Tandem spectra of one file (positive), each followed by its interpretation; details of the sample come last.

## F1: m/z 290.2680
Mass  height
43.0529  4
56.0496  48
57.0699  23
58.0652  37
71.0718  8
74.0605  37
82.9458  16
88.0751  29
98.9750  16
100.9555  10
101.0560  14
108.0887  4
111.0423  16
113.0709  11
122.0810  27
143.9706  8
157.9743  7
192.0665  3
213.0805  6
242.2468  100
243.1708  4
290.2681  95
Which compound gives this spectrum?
Ion formula C16H36NO3+; adduct and structure open. RT = 1429 s.
Fragment ions: 56.0496 C3H6N+ | 57.0699 C4H9+ | 58.0652 C3H8N+ | 74.0605 C3H8NO+ | 88.0751 C4H10NO+ | 122.0810 C4H12NO3+ | 242.2468 C15H32NO+ (loss of CH4O2) | 290.2681 precursor
Chance of each structure for C16H35NO3 [M+H]+: N,N-bis(2-hydroxyethyl)dodecan-1-amine oxide, CCCCCCCCCCCC[N+]([O-])(CCO)CCO: 0.30 | something else: 0.70

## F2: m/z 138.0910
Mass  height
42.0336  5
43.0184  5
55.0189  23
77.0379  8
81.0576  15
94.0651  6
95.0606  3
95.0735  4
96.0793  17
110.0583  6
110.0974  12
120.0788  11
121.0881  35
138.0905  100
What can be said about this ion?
Ion formula C8H12NO+; adduct and structure open. RT = 1426 s.
Fragment ions: 42.0336 C2H4N+ (loss of C6H8O) | 43.0184 C2H3O+ (loss of C6H9N) | 77.0379 C6H5+ (loss of C2H7NO) | 94.0651 C6H8N+ (loss of C2H4O) | 121.0881 C8H11N+• | 138.0905 precursor
Chance of each structure for C8H11NO [M+H]+: 1,2,3,4,5,6-hexahydro-7H-cyclopenta[b]pyridin-7-one, O=C1CCC2=C1NCCC2: 0.15 | 2,3,6,7-tetrahydro-1H-indolizin-5-one, O=C1CCC=C2CCCN12: 0.03 | 1,2,3,4,6,7-hexahydroindol-5-one, O=C1CCC2=C(CCN2)C1: 0.03 | something else: 0.79

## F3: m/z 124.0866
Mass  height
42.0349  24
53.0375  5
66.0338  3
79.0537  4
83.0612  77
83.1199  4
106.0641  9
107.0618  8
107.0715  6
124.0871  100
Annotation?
Ion formula C6H10N3+; adduct and structure open. Possibly formed in the source. RT = 1489 s.
Fragment ions: 53.0375 C4H5+ (loss of C2H5N3) | 66.0338 C4H4N+ (loss of C2H6N2) | 83.0612 C4H7N2+ (loss of C2H3N) | 124.0871 precursor

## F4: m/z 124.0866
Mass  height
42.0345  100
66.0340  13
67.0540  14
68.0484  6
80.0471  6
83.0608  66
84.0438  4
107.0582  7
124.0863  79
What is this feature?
Ion formula C6H10N3+; adduct and structure open. RT = 1455 s.
Fragment ions: 42.0345 C2H4N+ (loss of C4H6N2) | 66.0340 C4H4N+ (loss of C2H6N2) | 67.0540 C5H7+ (loss of CH3N3) | 68.0484 C4H6N+ (loss of C2H4N2) | 83.0608 C4H7N2+ (loss of C2H3N) | 124.0863 precursor

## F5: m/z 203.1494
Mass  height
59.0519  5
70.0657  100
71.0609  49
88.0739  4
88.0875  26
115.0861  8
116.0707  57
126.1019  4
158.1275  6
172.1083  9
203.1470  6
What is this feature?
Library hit: Symmetric dimethylarginine; C8H18N4O2; [M+H]+; CN=C(NC)NCCCC(N)C(=O)O. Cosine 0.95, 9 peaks. RT = 1460 s.
Fragment ions: 70.0657 C4H8N+ | 71.0609 C3H7N2+ | 88.0875 C3H10N3+ | 115.0861 C5H11N2O+ (loss of C3H8N2O) | 116.0707 C5H10NO2+ (loss of C3H9N3) | 126.1019 C6H12N3+ (loss of C2H7NO2) | 158.1275 C7H16N3O+ (loss of CH3NO) | 172.1083 C7H14N3O2+ (loss of CH5N)

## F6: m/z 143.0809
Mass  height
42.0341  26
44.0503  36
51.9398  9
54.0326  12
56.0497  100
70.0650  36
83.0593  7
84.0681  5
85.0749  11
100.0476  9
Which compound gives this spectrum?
C6H11N2O2+; most likely C6H10N2O2 as [M+H]+. No structure assigned. RT = 1479 s.
Fragment ions: 42.0341 C2H4N+ | 44.0503 C2H6N+ (loss of C4H5NO2) | 56.0497 C3H6N+ (loss of C3H5NO2) | 70.0650 C4H8N+ (loss of C2H3NO2) | 83.0593 C4H7N2+ (loss of C2H4O2) | 85.0749 C4H9N2+ (loss of C2H2O2)
Chance of each structure for C6H10N2O2 [M+H]+: 1,5,6,7,8,8a-hexahydro-[1,3]oxazolo[3,4-a]pyrazin-3-one, O=C1OCC2CNCCN12: 0.28 | 2-(3-methyl-2H-imidazol-1-yl)acetic acid, CN1C=CN(CC(=O)O)C1: 0.05 | something else: 0.67

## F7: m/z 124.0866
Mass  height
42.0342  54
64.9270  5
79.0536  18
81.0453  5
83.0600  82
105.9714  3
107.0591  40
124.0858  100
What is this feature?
Ion formula C6H10N3+; adduct and structure open. RT = 1422 s.
Fragment ions: 42.0342 C2H4N+ (loss of C4H6N2) | 81.0453 C4H5N2+ (loss of C2H5N) | 83.0600 C4H7N2+ (loss of C2H3N) | 107.0591 C6H7N2+ (loss of NH3) | 124.0858 precursor

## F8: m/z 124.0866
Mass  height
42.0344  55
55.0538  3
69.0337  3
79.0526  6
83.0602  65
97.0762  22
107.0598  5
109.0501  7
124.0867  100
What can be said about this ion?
Ion formula C6H10N3+; adduct and structure open. RT = 1389 s.
Fragment ions: 42.0344 C2H4N+ (loss of C4H6N2) | 55.0538 C4H7+ (loss of C2H3N3) | 83.0602 C4H7N2+ (loss of C2H3N) | 97.0762 C5H9N2+ (loss of HCN) | 107.0598 C6H7N2+ (loss of NH3) | 124.0867 precursor

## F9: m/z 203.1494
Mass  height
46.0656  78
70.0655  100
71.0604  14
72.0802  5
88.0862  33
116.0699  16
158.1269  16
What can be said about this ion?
C8H19N4O2+; most likely C8H18N4O2 as [M+H]+. No structure assigned. Likely class: Carboxylic acids and derivatives. RT = 1493 s.
Fragment ions: 46.0656 C2H8N+ | 70.0655 C4H8N+ | 71.0604 C3H7N2+ | 72.0802 C4H10N+ | 88.0862 C3H10N3+ | 116.0699 C5H10NO2+ (loss of C3H9N3)

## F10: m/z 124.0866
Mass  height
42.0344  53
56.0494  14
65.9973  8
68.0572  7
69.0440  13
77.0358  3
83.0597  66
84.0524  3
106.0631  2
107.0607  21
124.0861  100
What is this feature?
Ion formula C6H10N3+; adduct and structure open. RT = 1423 s.
Fragment ions: 42.0344 C2H4N+ (loss of C4H6N2) | 56.0494 C3H6N+ (loss of C3H4N2) | 69.0440 C3H5N2+ (loss of C3H5N) | 83.0597 C4H7N2+ (loss of C2H3N) | 107.0607 C6H7N2+ (loss of NH3) | 124.0861 precursor

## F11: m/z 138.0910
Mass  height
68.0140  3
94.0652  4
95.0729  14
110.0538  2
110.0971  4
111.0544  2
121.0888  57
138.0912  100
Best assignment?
C8H12NO+; most likely C8H11NO as [M+H]+. No structure assigned. RT = 1463 s.
Fragment ions: 68.0140 C3H2NO+ (loss of C5H10) | 94.0652 C6H8N+ (loss of C2H4O) | 110.0971 C7H12N+ (loss of CO) | 121.0888 C8H11N+• | 138.0912 precursor
Chance of each structure: 2,4,6-Trimethylpyridine 1-oxide, Cc1cc(C)[n+]([O-])c(C)c1 as [M+H]+: 0.25 | 1-hydroxy-2,4,5-trimethylpyridin-1-ium, Cc1cc(C)[n+](O)cc1C as [M]+: 0.13 | 1-hydroxy-2,3,6-trimethylpyridin-1-ium, Cc1ccc(C)[n+](O)c1C as [M]+: 0.09 | 1-hydroxy-2,3,4-trimethylpyridin-1-ium, Cc1cc[n+](O)c(C)c1C as [M]+: 0.07 | 2,3,5-trimethyl-1-oxidopyridin-1-ium, Cc1cc(C)c(C)[n+]([O-])c1 as [M+H]+: 0.04 | something else: 0.42

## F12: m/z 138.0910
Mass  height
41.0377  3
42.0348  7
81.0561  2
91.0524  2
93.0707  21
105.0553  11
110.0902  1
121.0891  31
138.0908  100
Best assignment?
Ion formula C8H12NO+; adduct and structure open. RT = 1497 s.
Fragment ions: 41.0377 C3H5+ (loss of C5H7NO) | 42.0348 C2H4N+ (loss of C6H8O) | 93.0707 C7H9+ (loss of CH3NO) | 121.0891 C8H11N+• | 138.0908 precursor
Chance of each structure: 1-hydroxy-3,4,5-trimethylpyridin-1-ium, Cc1c[n+](O)cc(C)c1C as [M]+: 0.24 | 2,3,4-trimethyl-1-oxidopyridin-1-ium, Cc1cc[n+]([O-])c(C)c1C as [M+H]+: 0.07 | CC1=CC=C(C=NO)CC1 as [M+H]+: 0.06 | 2,4,5-trimethyl-1-oxidopyridin-1-ium, Cc1cc(C)[n+]([O-])cc1C as [M+H]+: 0.03 | something else: 0.60

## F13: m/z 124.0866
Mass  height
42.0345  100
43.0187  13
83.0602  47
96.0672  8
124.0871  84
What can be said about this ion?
Ion formula C6H10N3+; adduct and structure open. RT = 1454 s.
Fragment ions: 42.0345 C2H4N+ (loss of C4H6N2) | 83.0602 C4H7N2+ (loss of C2H3N) | 124.0871 precursor

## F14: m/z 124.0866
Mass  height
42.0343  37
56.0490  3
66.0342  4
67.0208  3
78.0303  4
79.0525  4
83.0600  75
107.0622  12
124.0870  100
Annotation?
Ion formula C6H10N3+; adduct and structure open. RT = 1488 s.
Fragment ions: 42.0343 C2H4N+ (loss of C4H6N2) | 66.0342 C4H4N+ (loss of C2H6N2) | 83.0600 C4H7N2+ (loss of C2H3N) | 124.0870 precursor

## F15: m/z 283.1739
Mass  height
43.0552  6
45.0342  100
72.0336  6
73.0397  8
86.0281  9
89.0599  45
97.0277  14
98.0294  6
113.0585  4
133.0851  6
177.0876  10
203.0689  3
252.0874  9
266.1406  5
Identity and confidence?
[M+H]+ of C12H26O7: Hexaethylene glycol, OCCOCCOCCOCCOCCOCCO. RT = 1381 s.
Fragment ions: 43.0552 C3H7+ | 45.0342 C2H5O+ | 89.0599 C4H9O2+ | 97.0277 C5H5O2+ | 133.0851 C6H13O3+
Chance of each structure for C12H26O7 [M+H]+: Hexaethylene glycol, OCCOCCOCCOCCOCCOCCO: 0.92 | something else: 0.08

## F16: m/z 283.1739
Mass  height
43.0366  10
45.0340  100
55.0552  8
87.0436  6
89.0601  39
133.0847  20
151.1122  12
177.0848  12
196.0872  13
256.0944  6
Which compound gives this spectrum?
[M+H]+ of C12H26O7: Hexaethylene glycol, OCCOCCOCCOCCOCCOCCO. Likely class: Organooxygen compounds. RT = 1462 s.
Fragment ions: 45.0340 C2H5O+ | 87.0436 C4H7O2+ | 89.0601 C4H9O2+ | 133.0847 C6H13O3+ | 151.1122 C10H15O+
Chance of each structure for C12H26O7 [M+H]+: Hexaethylene glycol, OCCOCCOCCOCCOCCOCCO: 0.93 | something else: 0.07

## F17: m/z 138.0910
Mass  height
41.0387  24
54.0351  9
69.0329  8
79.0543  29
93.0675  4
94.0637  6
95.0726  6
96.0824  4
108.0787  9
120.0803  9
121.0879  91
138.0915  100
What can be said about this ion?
Ion formula C8H12NO+; adduct and structure open. RT = 1496 s.
Fragment ions: 41.0387 C3H5+ (loss of C5H7NO) | 69.0329 C4H5O+ (loss of C4H7N) | 79.0543 C6H7+ (loss of C2H5NO) | 120.0803 C8H10N+ (loss of H2O) | 121.0879 C8H11N+• | 138.0915 precursor
Chance of each structure: 2,4,5-trimethyl-1-oxidopyridin-1-ium, Cc1cc(C)[n+]([O-])cc1C as [M+H]+: 0.05 | 1-hydroxy-2,3,4-trimethylpyridin-1-ium, Cc1cc[n+](O)c(C)c1C as [M]+: 0.05 | 2,4,6-Trimethylpyridine 1-oxide, Cc1cc(C)[n+]([O-])c(C)c1 as [M+H]+: 0.04 | something else: 0.86

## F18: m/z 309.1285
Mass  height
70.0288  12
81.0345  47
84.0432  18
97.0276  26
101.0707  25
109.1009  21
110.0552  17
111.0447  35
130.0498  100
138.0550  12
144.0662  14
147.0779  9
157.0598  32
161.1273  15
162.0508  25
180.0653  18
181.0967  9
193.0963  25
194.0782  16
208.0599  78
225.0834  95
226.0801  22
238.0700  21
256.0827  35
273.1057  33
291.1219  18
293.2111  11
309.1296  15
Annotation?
C11H21N2O8+; most likely C11H20N2O8 as [M+H]+. No structure assigned. RT = 1501 s.
Fragment ions: 70.0288 C3H4NO+ | 84.0432 C4H6NO+ | 97.0276 C5H5O2+ | 101.0707 C4H9N2O+ | 109.1009 C8H13+ | 111.0447 C6H7O2+ | 130.0498 C5H8NO3+ | 138.0550 C7H8NO2+ | 144.0662 C6H10NO3+ | 157.0598 C6H9N2O3+ | 161.1273 C7H17N2O2+ | 180.0653 C9H10NO3+ | 181.0967 C9H13N2O2+ | 193.0963 C10H13N2O2+ | 208.0599 C10H10NO4+ | 238.0700 C11H12NO5+ (loss of H9NO3) | 256.0827 C11H14NO6+ (loss of 2 H2O + NH3) | 273.1057 C11H17N2O6+ (loss of 2 H2O) | 309.1296 precursor
Chance of each structure for C11H20N2O8 [M+H]+: NC(=O)CCC(NCC(=O)C(O)C(O)C(O)CO)C(=O)O: 0.45 | NC(=O)CCC(NC(C=O)C(O)C(O)C(O)CO)C(=O)O (in silico): 0.03 | something else: 0.52

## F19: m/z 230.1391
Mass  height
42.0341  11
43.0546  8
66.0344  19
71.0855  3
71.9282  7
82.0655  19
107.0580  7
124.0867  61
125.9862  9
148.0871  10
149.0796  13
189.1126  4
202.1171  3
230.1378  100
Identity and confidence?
Ion formula C12H16N5+; adduct and structure open. Likely class: Diazines. RT = 1492 s.
Fragment ions: 42.0341 C2H4N+ | 43.0546 C3H7+ | 66.0344 C4H4N+ | 71.0855 C5H11+ | 82.0655 C5H8N+ | 124.0867 C6H10N3+ | 148.0871 C8H10N3+ (loss of C4H6N2) | 189.1126 C10H13N4+ (loss of C2H3N) | 230.1378 precursor

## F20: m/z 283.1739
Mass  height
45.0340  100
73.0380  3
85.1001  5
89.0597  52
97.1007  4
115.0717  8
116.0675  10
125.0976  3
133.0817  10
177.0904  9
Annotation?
[M+H]+ of C12H26O7: Hexaethylene glycol, OCCOCCOCCOCCOCCOCCO. RT = 1426 s.
Fragment ions: 45.0340 C2H5O+ | 85.1001 C6H13+ | 89.0597 C4H9O2+ | 97.1007 C7H13+
Chance of each structure for C12H26O7 [M+H]+: Hexaethylene glycol, OCCOCCOCCOCCOCCOCCO: 0.95 | something else: 0.05

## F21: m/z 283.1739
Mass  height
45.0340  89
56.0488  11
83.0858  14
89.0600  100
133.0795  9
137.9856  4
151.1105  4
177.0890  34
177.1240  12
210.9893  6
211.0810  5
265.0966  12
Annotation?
[M+H]+ of C12H26O7: Hexaethylene glycol, OCCOCCOCCOCCOCCOCCO. RT = 1379 s.
Fragment ions: 45.0340 C2H5O+ | 83.0858 C6H11+ | 89.0600 C4H9O2+ | 211.0810 C7H15O7+ (loss of C5H12)
Chance of each structure for C12H26O7 [M+H]+: Hexaethylene glycol, OCCOCCOCCOCCOCCOCCO: 0.92 | something else: 0.08

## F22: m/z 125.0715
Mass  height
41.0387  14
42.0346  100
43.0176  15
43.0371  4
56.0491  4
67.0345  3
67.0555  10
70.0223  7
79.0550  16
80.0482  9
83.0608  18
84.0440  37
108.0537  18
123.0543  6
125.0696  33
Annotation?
Ion formula C6H9N2O+; adduct and structure open. RT = 1416 s.
Fragment ions: 41.0387 C3H5+ (loss of C3H4N2O) | 42.0346 C2H4N+ (loss of C4H5NO) | 43.0176 C2H3O+ (loss of C4H6N2) | 83.0608 C4H7N2+ (loss of C2H2O) | 84.0440 C4H6NO+ (loss of C2H3N) | 125.0696 precursor

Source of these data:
Organism: Homo sapiens
Instrument: 6545 Q-TOF LC/MS
Study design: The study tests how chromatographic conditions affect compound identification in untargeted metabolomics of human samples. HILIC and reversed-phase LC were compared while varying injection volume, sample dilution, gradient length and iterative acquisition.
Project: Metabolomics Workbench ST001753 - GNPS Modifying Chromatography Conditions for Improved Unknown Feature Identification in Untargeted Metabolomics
